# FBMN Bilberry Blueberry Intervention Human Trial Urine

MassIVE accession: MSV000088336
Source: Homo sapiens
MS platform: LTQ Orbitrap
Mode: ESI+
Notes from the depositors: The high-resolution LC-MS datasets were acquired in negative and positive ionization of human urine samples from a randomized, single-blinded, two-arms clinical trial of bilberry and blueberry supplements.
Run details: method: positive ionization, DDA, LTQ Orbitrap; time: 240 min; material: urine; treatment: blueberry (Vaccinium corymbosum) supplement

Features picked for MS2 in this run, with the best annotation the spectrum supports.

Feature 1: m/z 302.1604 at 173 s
93.862 56
93.921 69
113.060 300 C6H9O2+
120.057 59
131.169 56
141.054 179 C7H9O3+
195.794 63
195.875 57
195.949 54
197.081 505 C10H13O4+
200.179 79
225.076 999 C11H13O5+ (loss of C3H11NO)
243.087 786 C11H15O6+ (loss of C3H9N)
270.129 72
The ion is C14H24NO6+. Likely class: Fatty Acyls.

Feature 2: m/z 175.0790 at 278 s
54.897 60
54.902 72
54.909 64
54.916 41
54.923 52
54.925 55
61.010 45 C2H5S+
69.070 438 C5H9+
73.065 51 C4H9O+
87.026 95 C4H7S+ (loss of C4H8O2)
97.065 125 C6H9O+ (loss of C2H6OS)
101.042 44 C5H9S+ (loss of C3H6O2)
115.075 999 C6H11O2+ (loss of C2H4S)
129.037 81 C6H9OS+ (loss of C2H6O)
The ion is C8H15O2S+.

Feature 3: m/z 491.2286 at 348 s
349.180 293
367.191 386
377.175 87 C24H25O4+
385.201 128 C23H29O5+
393.207 105
395.186 333
403.212 141
411.215 79 C25H31O5+ (loss of CH4O4)
413.196 364 C24H29O6+ (loss of C2H6O3)
415.177 81
419.186 136
437.196 477 C26H29O6+ (loss of 3 H2O)
455.207 999 C26H31O7+ (loss of 2 H2O)
473.217 413 C26H33O8+ (loss of H2O)
C26H35O9+; most likely C26H34O9 as [M+H]+. No structure assigned.
Ranked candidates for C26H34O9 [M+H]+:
deoxylimonoic acid D-ring-lactone, CC1=C2CC(=O)OC(c3ccoc3)C2(C)CCC1C1(CO)C(CC(=O)O)OC(C)(C)C1CC(=O)O 12%
something else 88%

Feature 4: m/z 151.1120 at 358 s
54.893 84
54.897 131
54.904 70
54.907 82
54.910 86
54.915 88
54.920 120
54.932 95
107.085 223 C8H11+ (loss of C2H4O)
109.065 180 C7H9O+ (loss of C3H6)
109.101 999 C8H13+ (loss of C2H2O)
123.080 232 C8H11O+ (loss of C2H4)
123.117 246 C9H15+ (loss of CO)
133.101 198 C10H13+ (loss of H2O)
The ion is C10H15O+.

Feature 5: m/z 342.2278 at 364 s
105.070 64 C8H9+
107.086 72 C8H11+
119.086 142 C9H11+
121.101 319 C9H13+
135.117 313 C10H15+
137.133 78 C10H17+
139.112 90 C9H15O+
144.102 56 C7H14NO2+
145.101 647 C11H13+
153.128 157 C10H17O+
163.112 957 C11H15O+
181.122 999 C11H17O2+
270.140 59
283.155 220
The ion is C18H32NO5+.

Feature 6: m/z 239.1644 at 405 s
93.900 66
93.935 67
93.981 84
94.008 69
120.047 79
134.096 101
161.133 84 C12H17+ (loss of C2H6O3)
175.148 99 C13H19+ (loss of CH2O2 + H2O)
195.903 81
195.941 72
196.040 79
200.176 87
203.143 140 C14H19O+ (loss of 2 H2O)
221.154 999 C14H21O2+ (loss of H2O)
The ion is C14H23O3+.

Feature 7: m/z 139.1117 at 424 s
54.900 93
54.911 162
54.923 108
54.926 140
54.932 95
54.951 81
54.963 83
69.070 187 C5H9+ (loss of C4H6O)
81.070 155 C6H9+ (loss of C3H6O)
93.070 181 C7H9+ (loss of C2H6O)
95.085 507 C7H11+ (loss of C2H4O)
97.064 118 C6H9O+ (loss of C3H6)
111.117 305 C8H15+ (loss of CO)
121.101 999 C9H13+ (loss of H2O)
The ion is C9H15O+.
Ranked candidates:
Isophorone, CC1=CC(=O)CC(C)(C)C1 as [M+H]+ 7%
-Nonanolactone, CCCCCC1CCC(=O)O1 as [M+H-H2O]+ 3%
something else 90%

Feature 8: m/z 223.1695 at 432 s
54.903 61
54.909 58
54.914 62
54.921 73
54.935 85
54.942 61
85.101 74 C6H13+
113.096 72 C7H13O+
135.080 65 C9H11O+ (loss of C5H12O)
163.148 132 C12H19+ (loss of C2H4O2)
177.164 114 C13H21+ (loss of CH2O2)
187.148 304 C14H19+ (loss of 2 H2O)
205.086 64
205.159 999 C14H21O+ (loss of H2O)
The ion is C14H23O2+.

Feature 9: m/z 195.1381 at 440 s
54.905 76
54.939 60
54.961 53
83.049 99 C5H7O+
93.070 82 C7H9+
111.044 142 C6H7O2+ (loss of C6H12)
133.101 84 C10H13+ (loss of C2H6O2)
135.080 65 C9H11O+ (loss of C3H8O)
135.117 481 C10H15+ (loss of C2H4O2)
139.076 77 C8H11O2+ (loss of C4H8)
149.133 234 C11H17+ (loss of CH2O2)
159.117 285 C12H15+ (loss of 2 H2O)
167.143 153 C11H19O+ (loss of CO)
177.127 999 C12H17O+ (loss of H2O)
The ion is C12H19O2+.

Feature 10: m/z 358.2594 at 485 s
85.028 40
95.085 224 C7H11+
137.132 945 C10H17+
144.102 27
145.050 78 C6H9O4+
155.143 733 C10H19O+
161.133 46 C12H17+
179.143 76 C12H19O+
197.154 150 C12H21O2+
215.164 147 C12H23O3+
281.175 28
299.185 999 C16H27O5+ (loss of C3H9N)
340.899 51
343.059 20
The ion is C19H36NO5+.

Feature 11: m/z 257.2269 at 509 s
107.085 113 C8H11+
109.101 92 C8H13+
121.101 262 C9H13+
133.101 139 C10H13+
135.117 513 C10H15+
147.117 895 C11H15+
149.133 454 C11H17+
161.133 999 C12H17+ (loss of C7H12)
163.148 133 C12H19+ (loss of C7H10)
173.132 90 C13H17+ (loss of C6H12)
175.148 972 C13H19+ (loss of C6H10)
187.148 217 C14H19+ (loss of C5H10)
189.164 165 C14H21+ (loss of C5H8)
201.164 386 C15H21+ (loss of C4H8)
The ion is C19H29+.
Ranked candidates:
Androstane-3,17-diol, CC12CCC3C(CCC4CC(O)CCC43C)C1CCC2O as [M+H-2H2O]+ 16%
CC12CCCC1C1CC=C3CC(O)CCC3(C)C1CC2 as [M+H-H2O]+ 9%
CC12CCCC=C1CCC1C2CCC2(C)C(O)CCC12 as [M+H-H2O]+ 9%
something else 66%
